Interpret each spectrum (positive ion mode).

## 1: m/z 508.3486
Top: 215.1282 [C11H19O4+]
High: 229.1438 [C12H21O4+]
Mid: 125.0963 [C8H13O+] / 139.1119 [C9H15O+] / 303.1805 [C15H27O6+]
Low: 81.0701 / 97.1013 [C7H13+] / 107.0857 / 121.1013 / 171.1380 / 183.1382 [C11H19O2+] / 197.1173 [C11H17O3+] / 199.1330 [C11H19O3+] / 203.1279 [C10H19O4+] / 259.1544 / 289.2011 [C15H29O5+]
Assignment: C25H50NO9+; most likely C25H46O9 as [M+NH4]+. No structure assigned. Estimated probability 0.97. Retention time: 602 s.

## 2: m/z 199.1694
Top: 199.1692 [C12H23O2+ precursor]
High: 81.0701 [C6H9+] / 83.0857 [C6H11+] / 93.0700 [C7H9+] / 95.0856 [C7H11+] / 97.0649 [C6H9O+] / 97.1013 [C7H13+] / 107.0856 [C8H11+] / 163.1483 [C12H19+] / 181.1588 [C12H21O+]
Mid: 79.0545 [C6H7+] / 83.0493 [C5H7O+] / 85.0650 [C5H9O+] / 109.1013 [C8H13+] / 111.0805 [C7H11O+] / 121.1013 [C9H13+] / 123.1169 [C9H15+] / 125.0962 [C8H13O+] / 139.1119 [C9H15O+] / 157.1015
Low: 99.0805 [C6H11O+] / 135.1169 [C10H15+]
Assignment: The ion is C12H23O2+. Estimated probability 1.00. Retention time: 595 s.

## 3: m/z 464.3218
Top: 215.1280 [C11H19O4+] / 229.1437 [C12H21O4+]
Mid: 83.0857 [C6H11+] / 97.1012 [C7H13+] / 125.0962 [C8H13O+] / 203.1277 [C10H19O4+]
Low: 107.0856 [C8H11+] / 111.0805 [C7H11O+] / 135.0804 / 139.0754 / 139.1118 [C9H15O+] / 153.0910 / 157.0861 [C8H13O3+] / 157.1223 [C9H17O2+] / 169.1223 / 189.1121 [C9H17O4+] / 231.1591 / 245.1385 [C12H21O5+] / 245.1751 / 259.1541 [C13H23O5+]
Assignment: C23H46NO8+; most likely C23H42O8 as [M+NH4]+. No structure assigned. Estimated probability 0.99. Retention time: 628 s.

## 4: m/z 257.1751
Top: 95.0856 [C7H11+] / 109.1013 [C8H13+]
High: 81.0701 [C6H9+] / 83.0857 [C6H11+] / 97.1013 [C7H13+] / 123.1169 [C9H15+]
Mid: 93.0700 [C7H9+] / 107.0856 [C8H11+] / 111.1169 [C8H15+] / 119.0856 [C9H11+] / 121.1013 [C9H13+] / 133.1012 / 135.1169 [C10H15+] / 137.1326 [C10H17+] / 147.1169 [C11H15+] / 175.1483 [C13H19+] / 193.1952 / 203.1796 / 221.1900 / 257.1746 [C14H25O4+ precursor]
Low: 193.1589 [C13H21O+] / 221.1545 [C14H21O2+]
Assignment: The ion is C14H25O4+. Likely class: Fatty Acyls. Estimated probability 1.00. Retention time: 600 s.

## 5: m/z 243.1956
Top: 95.0856 [C7H11+] / 109.1013 [C8H13+] / 243.1955 [C14H27O3+ precursor]
High: 81.0701 [C6H9+] / 83.0857 [C6H11+] / 97.1013 [C7H13+] / 123.1169 [C9H15+] / 189.1639 [C14H21+]
Mid: 93.0699 [C7H9+] / 107.0856 [C8H11+] / 111.0805 [C7H11O+] / 133.1013 / 147.1169 [C11H15+] / 179.1795 [C13H23+]
Low: 85.0649 [C5H9O+] / 119.0856 [C9H11+] / 121.1012 [C9H13+] / 135.1169 / 149.1325 [C11H17+] / 183.1745 / 197.1901 [C13H25O+] / 207.1746 [C14H23O+]
Assignment: Level 3: related to the [M+H-H2O]+ ion of Brassylic acid, O=C(O)CCCCCCCCCCCC(=O)O, with +CH4 (+16.0313 Da). That gives C14H27O3+. The formula is firmer than the structure. Retention time: 631 s.

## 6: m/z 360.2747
Top: 279.1956 [C17H27O3+]
High: 153.0910 [C9H13O2+] / 261.1850 [C17H25O2+] / 265.2163 [C17H29O2+] / 311.2217 [C18H31O4+]
Mid: 81.0700 [C6H9+] / 95.0855 [C7H11+] / 97.1012 [C7H13+] / 109.1012 [C8H13+] / 119.0855 [C9H11+] / 121.1012 [C9H13+] / 123.1168 [C9H15+] / 125.0961 [C8H13O+] / 133.1012 / 135.1168 [C10H15+] / 203.1276 [C10H19O4+] / 215.1796 [C16H23+] / 233.1901 [C16H25O+] / 251.2007 [C16H27O2+]
Low: 107.0855 [C8H11+] / 137.0961 [C9H13O+] / 329.2322 [C18H33O5+]
Assignment: The ion is C19H38NO5+. Estimated probability 1.00. Retention time: 629 s.

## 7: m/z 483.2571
Top: 483.2572 [C23H40NaO9+ precursor]
Mid: 225.1100 [C10H18NaO4+] / 281.1363 [C13H22NaO5+]
Low: 81.0701 / 83.0858 / 97.1013 [C7H13+] / 107.0856 [C8H11+] / 109.1013 / 125.0962 [C8H13O+] / 135.0805 [C9H11O+] / 153.0911 [C9H13O2+] / 171.1016 / 189.1123 [C9H17O4+] / 203.1278 [C10H19O4+] / 259.1542 [C13H23O5+] / 311.2590
Assignment: C23H40NaO9+; most likely C23H40O9 as [M+Na]+. No structure assigned. Likely class: Glycerolipids. Estimated probability 0.99. Retention time: 601 s.

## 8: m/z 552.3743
Top: 215.1281 [C11H19O4+]
High: 229.1437 [C12H21O4+]
Mid: 183.1380 [C11H19O2+]
Low: 83.0857 [C6H11+] / 97.1013 [C7H13+] / 111.0806 [C7H11O+] / 125.0962 [C8H13O+] / 139.1118 [C9H15O+] / 171.1381 / 183.1024 / 189.1123 / 201.1123 [C10H17O4+] / 203.1278 / 333.1903 [C16H29O7+] / 347.2068
Assignment: C27H54NO10+; most likely C27H50O10 as [M+NH4]+. No structure assigned. Estimated probability 0.98. Retention time: 623 s.

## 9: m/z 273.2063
Top: 90.0550 / 95.0855 [C7H11+] / 177.1638 [C13H21+] / 273.2064 [C15H29O4+ precursor]
High: 81.0701 [C6H9+] / 97.1012 [C7H13+] / 107.0855 [C8H11+] / 121.1012 [C9H13+] / 135.1168 [C10H15+] / 187.1482 [C14H19+] / 195.1744 [C13H23O+]
Mid: 83.0857 [C6H11+] / 91.0584 / 93.0699 [C7H9+] / 97.0648 [C6H9O+] / 109.1012 [C8H13+] / 111.0805 [C7H11O+] / 111.1168 [C8H15+] / 125.0961 [C8H13O+] / 205.1588 [C14H21O+] / 223.1694 [C14H23O2+] / 227.2004 [C14H27O2+]
Assignment: C15H29O4+; most likely C15H28O4 as [M+H]+. No structure assigned. Estimated probability 0.98. Retention time: 612 s.
Ranked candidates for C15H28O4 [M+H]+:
14-methoxy-14-oxotetradecanoic acid, COC(=O)CCCCCCCCCCCCC(=O)O (0.13)
Pentadecanedioic acid, O=C(O)CCCCCCCCCCCCCC(=O)O (0.03)
none of these (0.84)

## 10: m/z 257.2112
Top: 95.0855 [C7H11+] / 243.1955 [C14H27O3+]
High: 81.0700 [C6H9+] / 83.0856 [C6H11+] / 97.1012 [C7H13+] / 109.1012 [C8H13+] / 123.1168 [C9H15+] / 189.1637 [C14H21+]
Mid: 107.0855 [C8H11+] / 133.1011 / 179.1794 [C13H23+]
Low: 93.0699 [C7H9+] / 111.0804 [C7H11O+] / 115.1117 [C7H15O+] / 119.0855 [C9H11+] / 121.1011 [C9H13+] / 137.1324 [C10H17+] / 147.1168 / 149.1325 / 197.1899 [C13H25O+] / 207.1743 [C14H23O+] / 225.1848 [C14H25O2+]
Assignment: The ion is C15H29O3+. Estimated probability 1.00. Retention time: 630 s.

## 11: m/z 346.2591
Top: 201.1638 [C15H21+] / 219.1745 [C15H23O+] / 251.2008 [C16H27O2+]
High: 81.0701 [C6H9+] / 95.0856 [C7H11+] / 211.2057 [C14H27O+]
Mid: 109.1012 [C8H13+] / 119.0856 [C9H11+] / 121.1012 [C9H13+] / 123.1168 [C9H15+] / 135.1168 [C10H15+] / 137.0961 [C9H13O+] / 139.0754 [C8H11O2+] / 145.1012 [C11H13+] / 153.0911 [C9H13O2+] / 203.1796 [C15H23+] / 221.1901 [C15H25O+] / 247.1695 [C16H23O2+] / 265.1800 [C16H25O3+] / 297.2063 [C17H29O4+]
Low: 133.1012 / 253.2163 [C16H29O2+]
Assignment: The ion is C18H36NO5+. Estimated probability 1.00. Retention time: 617 s.

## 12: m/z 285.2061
Top: 271.1905 [C15H27O4+]
High: 189.1638 [C14H21+] / 235.1694 [C15H23O2+]
Mid: 81.0700 [C6H9+] / 83.0857 [C6H11+] / 93.0699 [C7H9+] / 95.0855 [C7H11+] / 97.1012 [C7H13+] / 107.0856 [C8H11+] / 109.1012 [C8H13+] / 119.0856 [C9H11+] / 121.1012 [C9H13+] / 133.1012 / 137.0962 [C9H13O+] / 199.1481 [C15H19+] / 207.1744 [C14H23O+] / 217.1589 [C15H21O+]
Low: 91.0543 [C7H7+] / 123.1168 [C9H15+] / 147.1168 [C11H15+] / 151.1118 [C10H15O+] / 253.1803 [C15H25O3+]
Assignment: C16H29O4+; most likely C16H28O4 as [M+H]+. No structure assigned. Estimated probability 0.90. Retention time: 617 s.

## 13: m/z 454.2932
Top: 313.2743 [C19H37O3+]
Mid: 185.1539 [C11H21O2+] / 282.2796 [C18H36NO+]
Low: 81.0702 [C6H9+] / 83.0858 [C6H11+] / 85.1015 [C6H13+] / 95.0857 [C7H11+] / 109.1014 [C8H13+] / 155.0106 [C3H8O5P+] / 199.1692 / 393.2405
Assignment: Lipid: LPE 16:0 (C21H44NO7P, [M+H]+). Branching and the place of the chain on the backbone are not determined. Retention time: 612 s.

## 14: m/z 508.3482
Top: 215.1281 [C11H19O4+] / 229.1437 [C12H21O4+]
Mid: 125.0962 [C8H13O+] / 183.1380 [C11H19O2+]
Low: 83.0857 [C6H11+] / 97.1012 [C7H13+] / 107.0856 / 111.0805 [C7H11O+] / 139.1118 [C9H15O+] / 157.0861 / 157.1224 / 169.1224 [C10H17O2+] / 183.1021 [C10H15O3+] / 189.1121 [C9H17O4+] / 201.1122 [C10H17O4+] / 203.1277 [C10H19O4+] / 289.1649 [C14H25O6+] / 303.1803 [C15H27O6+]
Assignment: C25H50NO9+; most likely C25H46O9 as [M+NH4]+. No structure assigned. Estimated probability 0.96. Retention time: 625 s.

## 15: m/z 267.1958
Top: 193.1225 [C12H17O2+]
High: 235.1695 [C15H23O2+] / 239.2010 [C15H27O2+]
Mid: 81.0701 [C6H9+] / 93.0700 [C7H9+] / 95.0857 [C7H11+] / 107.0856 [C8H11+] / 109.0649 [C7H9O+] / 109.1013 [C8H13+] / 119.0857 [C9H11+] / 121.1013 [C9H13+] / 133.1013 / 147.1171 [C11H15+] / 151.0757 [C9H11O2+] / 189.1641 [C14H21+] / 207.1747 [C14H23O+] / 235.1341 / 253.1802 [C15H25O3+] / 267.1962 [C16H27O3+ precursor]
Low: 105.0701 [C8H9+] / 137.0962 [C9H13O+] / 207.1381 [C13H19O2+]
Assignment: The ion is C16H27O3+. Estimated probability 1.00. Retention time: 608 s.

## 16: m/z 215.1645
Top: 95.0855 [C7H11+]
High: 81.0700 [C6H9+] / 83.0857 [C6H11+] / 109.1012 [C8H13+] / 151.1482 / 155.1430 [C10H19O+] / 215.1640 [C12H23O3+ precursor]
Mid: 93.0699 [C7H9+] / 121.1012 [C9H13+] / 161.1325 [C12H17+]
Low: 79.0544 [C6H7+] / 85.0649 [C5H9O+] / 87.0805 [C5H11O+] / 97.0648 [C6H9O+] / 97.1012 [C7H13+] / 105.0699 [C8H9+] / 111.1168 [C8H15+] / 119.0855 [C9H11+] / 133.1011 / 135.1167 [C10H15+] / 169.1587 / 183.1379
Assignment: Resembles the [M+H]+ spectrum of 3-Hydroxydecanoic acid (CCCCCCCC(O)CC(=O)O, m/z 189.1485); the precursor differs by +C2H2. That gives C12H22O3 ([M+H]+). The scaffold is a hypothesis. Retention time: 594 s.

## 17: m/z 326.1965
Top: 111.0805 [C7H11O+]
High: 207.1017 [C12H15O3+]
Mid: 179.1067 [C11H15O2+] / 225.1123 [C12H17O4+] / 326.1971 [C17H28NO5+ precursor]
Low: 95.0856 [C7H11+] / 97.0649 [C6H9O+] / 101.0234 [C4H5O3+] / 107.0856 [C8H11+] / 109.0649 / 119.0856 [C9H11+] / 121.1013 [C9H13+] / 123.1168 [C9H15+] / 125.0962 [C8H13O+] / 133.1012 / 137.0962 / 151.1118 [C10H15O+] / 161.0961 [C11H13O+] / 165.0911 [C10H13O2+] / 181.1586 / 223.1329 [C13H19O3+] / 309.1699 [C17H25O5+]
Assignment: C17H28NO5+; most likely C17H24O5 as [M+NH4]+. No structure assigned. Estimated probability 0.80. Retention time: 587 s.

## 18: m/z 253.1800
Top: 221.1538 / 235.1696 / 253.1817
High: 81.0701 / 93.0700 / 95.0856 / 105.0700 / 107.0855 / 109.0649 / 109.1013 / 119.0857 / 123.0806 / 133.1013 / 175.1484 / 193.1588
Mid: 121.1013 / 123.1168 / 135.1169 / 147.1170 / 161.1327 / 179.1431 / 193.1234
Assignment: Not annotated. Retention time: 594 s.

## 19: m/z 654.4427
Top: 229.1438 [C12H21O4+]
Mid: 139.1119 [C9H15O+]
Low: 81.0701 / 97.1013 [C7H13+] / 107.0856 / 121.1013 [C9H13+] / 125.0962 [C8H13O+] / 171.1381 [C10H19O2+] / 183.1382 [C11H19O2+] / 215.1280 [C11H19O4+] / 225.1098 / 452.2340 / 466.2495
Assignment: C32H64NO12+; most likely C32H60O12 as [M+NH4]+. No structure assigned. Estimated probability 0.99. Retention time: 630 s.

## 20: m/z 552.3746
Top: 215.1282 [C11H19O4+]
High: 229.1439 [C12H21O4+]
Mid: 139.1119 [C9H15O+] / 201.1123 [C10H17O4+] / 347.2070 [C17H31O7+]
Low: 81.0701 / 97.1013 [C7H13+] / 121.1014 / 125.0963 [C8H13O+] / 171.1382 [C10H19O2+] / 183.1382 [C11H19O2+] / 197.1174 [C11H17O3+] / 199.1330 [C11H19O3+] / 259.1544 [C13H23O5+] / 303.1808
Assignment: C27H54NO10+; most likely C27H50O10 as [M+NH4]+. No structure assigned. Estimated probability 0.99. Retention time: 600 s.

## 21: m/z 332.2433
Top: 269.1749 [C15H25O4+]
Mid: 91.0543 [C7H7+] / 111.0441 [C6H7O2+] / 195.1745 [C13H23O+] / 223.1694 [C14H23O2+] / 251.1643 [C15H23O3+] / 283.1908 [C16H27O4+]
Low: 81.0701 [C6H9+] / 93.0699 / 95.0856 [C7H11+] / 107.0855 / 109.1013 [C8H13+] / 119.0857 / 121.1013 [C9H13+] / 135.1169 / 177.1640 [C13H21+] / 187.1482 / 205.1589 [C14H21O+] / 233.1539 / 240.2688
Assignment: The ion is C17H34NO5+. Estimated probability 1.00. Retention time: 619 s.

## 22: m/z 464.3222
Top: 215.1283 [C11H19O4+]
High: 259.1544 [C13H23O5+]
Mid: 97.1013 [C7H13+] / 125.0963 [C8H13O+] / 139.1119 [C9H15O+] / 229.1437 [C12H21O4+] / 245.1751 [C13H25O4+]
Low: 81.0702 / 83.0857 / 93.0701 / 95.0857 / 104.1072 / 107.0857 [C8H11+] / 121.1013 [C9H13+] / 135.0805 / 171.1383 [C10H19O2+] / 183.1383 [C11H19O2+] / 189.1124 [C9H17O4+] / 197.1172 / 199.1330 [C11H19O3+] / 203.1278 [C10H19O4+]
Assignment: C23H46NO8+; most likely C23H42O8 as [M+NH4]+. No structure assigned. Estimated probability 0.97. Retention time: 606 s.

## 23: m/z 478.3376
Top: 229.1438 [C12H21O4+]
Mid: 97.1013 [C7H13+] / 125.0962 [C8H13O+] / 203.1278 [C10H19O4+] / 259.1541 [C13H23O5+]
Low: 81.0701 [C6H9+] / 83.0857 [C6H11+] / 95.0856 / 107.0857 [C8H11+] / 121.1015 / 135.0805 / 139.1119 [C9H15O+] / 153.0911 / 215.1280 [C11H19O4+] / 245.1750 [C13H25O4+] / 342.3372 [C21H44NO2+] / 386.3634 / 420.2809
Assignment: C24H48NO8+; most likely C24H44O8 as [M+NH4]+. No structure assigned. Estimated probability 0.98. Retention time: 640 s.

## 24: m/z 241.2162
Top: 95.0856 [C7H11+] / 241.2163 [C15H29O2+ precursor]
High: 81.0701 [C6H9+] / 83.0857 [C6H11+] / 93.0700 [C7H9+] / 97.1013 [C7H13+] / 107.0856 [C8H11+] / 109.1013 [C8H13+] / 121.1013 [C9H13+] / 135.1169 / 149.1326 / 191.1795 [C14H23+] / 209.1901 [C14H25O+]
Mid: 85.0650 [C5H9O+] / 85.1013 [C6H13+] / 97.0649 [C6H9O+] / 99.0805 [C6H11O+] / 111.0806 [C7H11O+] / 111.1169 [C8H15+] / 123.1169 [C9H15+] / 185.0963 / 223.2059 [C15H27O+]
Assignment: C15H29O2+; most likely C15H28O2 as [M+H]+. No structure assigned. Likely class: Fatty Acyls. Estimated probability 0.73. Retention time: 626 s.

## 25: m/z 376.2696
Top: 203.1277 [C10H19O4+]
High: 125.0961 [C8H13O+]
Mid: 97.1012 [C7H13+] / 139.1118 [C9H15O+] / 153.0910 [C9H13O2+]
Low: 83.0856 / 93.0699 / 107.0855 [C8H11+] / 135.0805 [C9H11O+] / 157.1224 [C9H17O2+] / 171.1016 / 185.1171 [C10H17O3+] / 189.1121 [C9H17O4+]
Assignment: The ion is C19H38NO6+. Likely class: Fatty Acyls. Estimated probability 1.00. Retention time: 626 s.

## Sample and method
Source given for the study: environmental samples
Mass spectrometer: Q Exactive
Study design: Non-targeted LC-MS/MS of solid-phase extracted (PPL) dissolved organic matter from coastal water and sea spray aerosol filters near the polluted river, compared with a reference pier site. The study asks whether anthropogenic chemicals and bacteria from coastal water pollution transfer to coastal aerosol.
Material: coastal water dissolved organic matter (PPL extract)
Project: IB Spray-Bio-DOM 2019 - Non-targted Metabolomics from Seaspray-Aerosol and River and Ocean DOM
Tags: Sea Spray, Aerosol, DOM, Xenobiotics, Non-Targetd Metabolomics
